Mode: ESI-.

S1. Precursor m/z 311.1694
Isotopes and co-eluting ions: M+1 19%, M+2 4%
79.9576|1
170.0043|1
183.0126|36 = C8H7O3S- (C9H20 lost)
183.0517|1
184.0201|1
197.0285|11 = C9H9O3S- (C8H18 lost)
216.0098|1
225.0594|1
230.0255|1
311.1692|100 = C17H27O3S- precursor
-> C17H27O3S-; most likely C17H28O3S as [M-H]-. No structure assigned. Class: Benzene and substituted derivatives. Retention 835 s. CE 40.
Possible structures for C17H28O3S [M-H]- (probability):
4-undecan-3-ylbenzenesulfonic acid, CCCCCCCCC(CC)c1ccc(S(=O)(=O)O)cc1: 13%
4-undecan-6-ylbenzenesulfonic acid, CCCCCC(CCCCC)c1ccc(S(=O)(=O)O)cc1: 11%
C11-LAS, CCCCCCC(CCCC)c1ccc(S(=O)(=O)O)cc1: 7%
4-undecan-2-ylbenzenesulfonic acid, CCCCCCCCCC(C)c1ccc(S(=O)(=O)O)cc1: 7%
not listed: 62%

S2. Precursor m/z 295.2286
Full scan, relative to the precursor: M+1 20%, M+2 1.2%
57.0346|1 = C3H5O-
59.0140|1 = C2H3O2-
113.0977|1 = C7H13O- (C11H18O2 lost)
138.1039|1
171.1031|8 = C9H15O3- (C9H16 lost)
183.1025|1 = C10H15O3- (C8H16 lost)
195.1396|4 = C12H19O2- (C6H12O lost)
236.2011|1
277.2180|14 = C18H29O2- (H2O lost)
295.2282|100 = C18H31O3- precursor
-> Ion formula C18H31O3-; adduct and structure open. Class: Fatty Acyls. Retention 806 s. CE 40.

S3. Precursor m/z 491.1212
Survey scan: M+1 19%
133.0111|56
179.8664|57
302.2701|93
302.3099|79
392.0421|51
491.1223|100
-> Not annotated. Retention 817 s. CE 40.

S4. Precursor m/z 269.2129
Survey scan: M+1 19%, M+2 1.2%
50.9489|1
57.0348|10 = C3H5O-
59.0140|50 = C2H3O2-
71.0140|7 = C3H3O2- (C13H26O lost)
181.1595|1
197.1917|18 = C13H25O- (C3H4O2 lost)
209.1924|1
225.2229|2 = C15H29O- (CO2 lost)
251.2024|2 = C16H27O2- (H2O lost)
269.2133|100 = C16H29O3- precursor
-> Ion formula C16H29O3-; adduct and structure open. Class: Fatty Acyls. Retention 833 s. CE 40.

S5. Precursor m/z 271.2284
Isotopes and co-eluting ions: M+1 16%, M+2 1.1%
57.0346|2 = C3H5O-
59.0138|2 = C2H3O2-
71.0505|9 = C4H7O-
183.1760|9 = C12H23O- (C4H8O2 lost)
197.1917|10 = C13H25O- (C3H6O2 lost)
225.2230|19 = C15H29O- (CH2O2 lost)
229.9322|1
253.2177|1 = C16H29O2- (H2O lost)
269.2132|2
271.2286|100 = C16H31O3- precursor
-> Ion formula C16H31O3-; adduct and structure open. Class: Fatty Acyls. Retention 836 s. CE 40.

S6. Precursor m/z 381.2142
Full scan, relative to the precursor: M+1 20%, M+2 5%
59.0140|100 = C2H3O2-
76.9703|3
303.1813|3
321.1928|13 = C15H29O7- (C2H4O2 lost)
363.1506|1
-> The ion is best explained as C17H33O9-. Retention 804 s. CE 40.

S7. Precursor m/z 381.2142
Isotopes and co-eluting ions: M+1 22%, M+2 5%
59.0140|100 = C2H3O2-
76.9702|3
142.9245|1
302.2979|1
303.1826|4 = C15H27O6- (C2H6O3 lost)
321.1923|12 = C15H29O7- (C2H4O2 lost)
363.1491|1
-> The ion is best explained as C17H33O9-. Retention 763 s. CE 40.

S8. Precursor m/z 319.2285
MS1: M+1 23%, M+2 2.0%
59.0141|19 = C2H3O2-
116.9289|5
135.1179|6 = C10H15- (C10H16O3 lost)
141.0561|13
155.0716|5
177.1653|5
179.1078|39 = C11H15O2- (C9H16O lost)
257.2277|20 = C19H29- (CH2O3 lost)
301.2173|28 = C20H29O2- (H2O lost)
319.2283|100 = C20H31O3- precursor
-> Level 3: C20H32O3 | [M-H]- | FA 20:4;O or isomer. Class: fatty acid. Retention 820 s. CE 40.

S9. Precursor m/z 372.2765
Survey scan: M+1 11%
59.0140|100 = C2H3O2-
91.9019|36
223.0290|35
258.2073|34 = C14H28NO3- (C6H10O2 lost)
-> Ion formula C20H38NO5-; adduct and structure open. Retention 783 s. CE 40.

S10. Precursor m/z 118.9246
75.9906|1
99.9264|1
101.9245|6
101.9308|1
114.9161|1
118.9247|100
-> No annotation. Retention 562 s. CE 40.

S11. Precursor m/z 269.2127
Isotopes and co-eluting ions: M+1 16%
57.0348|2 = C3H5O-
81.0347|5 = C5H5O- (C11H24O2 lost)
83.0504|20 = C5H7O- (C11H22O2 lost)
98.9567|2
98.9643|2
99.0818|6 = C6H11O- (C10H18O2 lost)
100.9610|3
225.2223|9 = C15H29O- (CO2 lost)
251.2024|15 = C16H27O2- (H2O lost)
269.2135|100 = C16H29O3- precursor
-> Ion formula C16H29O3-; adduct and structure open. Class: Fatty Acyls. Retention 822 s. CE 40.

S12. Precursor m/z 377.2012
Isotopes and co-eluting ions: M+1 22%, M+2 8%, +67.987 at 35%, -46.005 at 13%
72.0302|9
79.9576|15
80.9654|100 = HO3S-
83.0231|9
129.9203|9
295.2297|59 = C18H31O3- (H2O3S lost)
377.1999|54 = C18H33O6S- precursor
-> Ion formula C18H33O6S-; adduct and structure open. Retention 713 s. CE 40.

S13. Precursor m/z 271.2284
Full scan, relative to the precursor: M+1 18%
83.0502|2 = C5H7O- (C11H24O2 lost)
85.0663|8 = C5H9O- (C11H22O2 lost)
167.9299|2
169.1606|9 = C11H21O- (C5H10O2 lost)
225.2228|17 = C15H29O- (CH2O2 lost)
229.9306|2
229.9576|1
253.2187|1 = C16H29O2- (H2O lost)
269.2117|2
271.2288|100 = C16H31O3- precursor
-> Ion formula C16H31O3-; adduct and structure open. Class: Fatty Acyls. Retention 826 s. CE 40.

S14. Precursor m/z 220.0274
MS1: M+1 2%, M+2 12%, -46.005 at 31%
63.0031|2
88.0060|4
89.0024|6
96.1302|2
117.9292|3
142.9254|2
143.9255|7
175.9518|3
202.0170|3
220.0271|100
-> Unknown. Retention 682 s. CE 40.

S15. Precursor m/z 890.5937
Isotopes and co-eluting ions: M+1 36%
281.2497|71 = C18H33O2-
302.2972|71
327.2334|100 = C22H31O2-
794.4705|36
816.5601|66
-> Fragments are those of a phosphatidylcholine. Mass fits PC 18:1_22:6, C48H82NO8P, as [M+CH3COO]-. Chain lengths come from the fragments; sn-positions and double-bond positions are open. Retention 838 s. CE 40.

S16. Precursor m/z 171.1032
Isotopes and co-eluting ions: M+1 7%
57.0540|4
86.0699|4
127.1129|10 = C8H15O- (CO2 lost)
171.1031|100 = C9H15O3- precursor
-> Ion formula C9H15O3-; adduct and structure open. Retention 695 s. CE 40.

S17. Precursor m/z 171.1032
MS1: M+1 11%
119.0654|4
125.0977|4 = C8H13O- (CH2O2 lost)
127.1135|8 = C8H15O- (CO2 lost)
171.1031|100 = C9H15O3- precursor
-> Ion formula C9H15O3-; adduct and structure open. Retention 593 s. CE 40.

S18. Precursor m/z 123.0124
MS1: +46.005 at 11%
60.9752|24 = CHOS- (C2H6O2 lost)
76.9703|20 = CHO2S- (C2H6O lost)
90.9861|29 = C2H3O2S- (CH4O lost)
94.9813|10 = CH3O3S- (C2H4 lost)
108.9967|100 = C2H5O3S- (CH2 lost)
123.0121|10 = C3H7O3S- precursor
-> Best ion formula, uncertain: C3H7O3S-. Retention 837 s. CE 40.

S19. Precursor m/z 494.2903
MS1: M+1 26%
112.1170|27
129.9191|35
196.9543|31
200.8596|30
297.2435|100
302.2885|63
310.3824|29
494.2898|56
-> No confident match or formula. Retention 807 s. CE 40.

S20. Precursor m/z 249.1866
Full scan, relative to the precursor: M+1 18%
126.9517|5
152.1705|6
160.0904|20 = C11H12O-•
217.1610|6 = C15H21O- (CH4O lost)
219.1753|31 = C15H23O- (CH2O lost)
235.1703|41 = C15H23O2- (CH2 lost)
249.1864|100 = C16H25O2- precursor
-> C16H25O2-; most likely C16H26O2 as [M-H]-. No structure assigned. Class: Benzene and substituted derivatives. Retention 829 s. CE 40.
Possible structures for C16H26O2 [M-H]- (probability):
2,6-ditert-butyl-4-(methoxymethyl)phenol, COCc1cc(C(C)(C)C)c(O)c(C(C)(C)C)c1: 24%
4-(methoxymethyl)-2,6-bis(2-methylpropyl)phenol, COCc1cc(CC(C)C)c(O)c(CC(C)C)c1: 6%
Cc1cc(C(C)(C)CC(C)(C)C)cc(CO)c1O: 6%
2,6-di(butan-2-yl)-4-(methoxymethyl)phenol, CCC(C)c1cc(COC)cc(C(C)CC)c1O: 4%
not listed: 60%

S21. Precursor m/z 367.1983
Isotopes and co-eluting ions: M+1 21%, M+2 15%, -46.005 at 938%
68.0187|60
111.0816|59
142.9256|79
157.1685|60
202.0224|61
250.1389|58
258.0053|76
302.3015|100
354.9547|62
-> No annotation. Retention 784 s. CE 40.

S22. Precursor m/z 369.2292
59.0141|65 = C2H3O2-
105.0711|12 = C8H9-
193.9652|13
234.9773|15
302.2851|17
369.2293|100 = C20H33O6- precursor
-> Ion formula C20H33O6-; adduct and structure open. Retention 629 s. CE 40.
Possible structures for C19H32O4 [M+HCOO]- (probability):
1-Acetoxy-2-hydroxy-16-heptadecyn-4-one, C#CCCCCCCCCCCCC(=O)CC(O)COC(C)=O: 30%
not listed: 70%

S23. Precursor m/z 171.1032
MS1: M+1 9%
53.9334|4
127.1132|8 = C8H15O- (CO2 lost)
153.0928|4 = C9H13O2- (H2O lost)
171.1031|100 = C9H15O3- precursor
-> Ion formula C9H15O3-; adduct and structure open. Retention 603 s. CE 40.

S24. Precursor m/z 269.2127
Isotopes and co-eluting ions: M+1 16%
57.0347|2 = C3H5O-
97.0661|7 = C6H9O- (C10H20O2 lost)
109.8776|1
113.0975|4 = C7H13O- (C9H16O2 lost)
225.2227|6 = C15H29O- (CO2 lost)
251.2025|6 = C16H27O2- (H2O lost)
269.2135|100 = C16H29O3- precursor
-> Ion formula C16H29O3-; adduct and structure open. Class: Fatty Acyls. Retention 812 s. CE 40.

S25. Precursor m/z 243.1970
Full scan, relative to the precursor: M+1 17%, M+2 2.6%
59.0140|100 = C2H3O2- (C12H24O lost)
72.0689|2
87.9012|2
140.9311|5
141.9289|22
142.9252|77
143.9260|5
149.1337|3
199.8511|2
243.1959|42 = C14H27O3- precursor
-> Ion formula C14H27O3-; adduct and structure open. Class: Fatty Acyls. Retention 822 s. CE 40.

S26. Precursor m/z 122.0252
50.9352|9
57.8989|10
66.0350|46 = C4H4N- (C2O2 lost)
94.0301|94 = C5H4NO- (CO lost)
122.0251|100 = C6H4NO2- precursor
-> C6H4NO2-; most likely C6H5NO2 as [M-H]-. No structure assigned. Retention 581 s. CE 40.
Possible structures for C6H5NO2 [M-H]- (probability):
4-oxo-1H-pyridine-2-carbaldehyde, O=Cc1cc(=O)cc[nH]1: 7%
3-hydroxypyridine-2-carbaldehyde, O=Cc1ncccc1O: 3%
not listed: 90%

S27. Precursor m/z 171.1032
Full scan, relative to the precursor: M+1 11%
71.0502|3 = C4H7O- (C5H8O2 lost)
99.0819|4 = C6H11O- (C3H4O2 lost)
127.1131|13 = C8H15O- (CO2 lost)
140.1001|4
171.1030|100 = C9H15O3- precursor
-> Ion formula C9H15O3-; adduct and structure open. Retention 573 s. CE 40.

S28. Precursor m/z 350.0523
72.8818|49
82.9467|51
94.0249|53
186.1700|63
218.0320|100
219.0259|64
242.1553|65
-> No confident match or formula. Retention 825 s. CE 40.

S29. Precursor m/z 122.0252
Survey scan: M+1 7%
66.0351|46 = C4H4N- (C2O2 lost)
94.0301|100 = C5H4NO- (CO lost)
122.0251|95 = C6H4NO2- precursor
-> C6H4NO2-; most likely C6H5NO2 as [M-H]-. No structure assigned. Retention 635 s. CE 40.
Possible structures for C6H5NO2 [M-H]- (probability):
1H-pyrrole-2,5-dicarbaldehyde, O=Cc1ccc(C=O)[nH]1: 8%
1H-pyrrole-2,4-dicarbaldehyde, O=Cc1c[nH]c(C=O)c1: 5%
not listed: 87%

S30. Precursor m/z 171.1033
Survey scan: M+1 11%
71.0504|4 = C4H7O- (C5H8O2 lost)
89.0557|3
127.1133|17 = C8H15O- (CO2 lost)
171.1031|100 = C9H15O3- precursor
-> Ion formula C9H15O3-; adduct and structure open. Retention 583 s. CE 40.

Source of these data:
Source: Mus musculus
MS platform: Thermo Q Exactive HF hybrid Orbitrap
Strain: FVB129 (wild-type control for FMR1)
Material: anterior cingulate cortex
Genotype: wild type
Run details: chromatography: Reversed phase; Thermo Hypersil GOLD aQ (100 x 2.1mm,1.9um); sample source: Anterior Cingulate Cortex; treatment: WT
Project: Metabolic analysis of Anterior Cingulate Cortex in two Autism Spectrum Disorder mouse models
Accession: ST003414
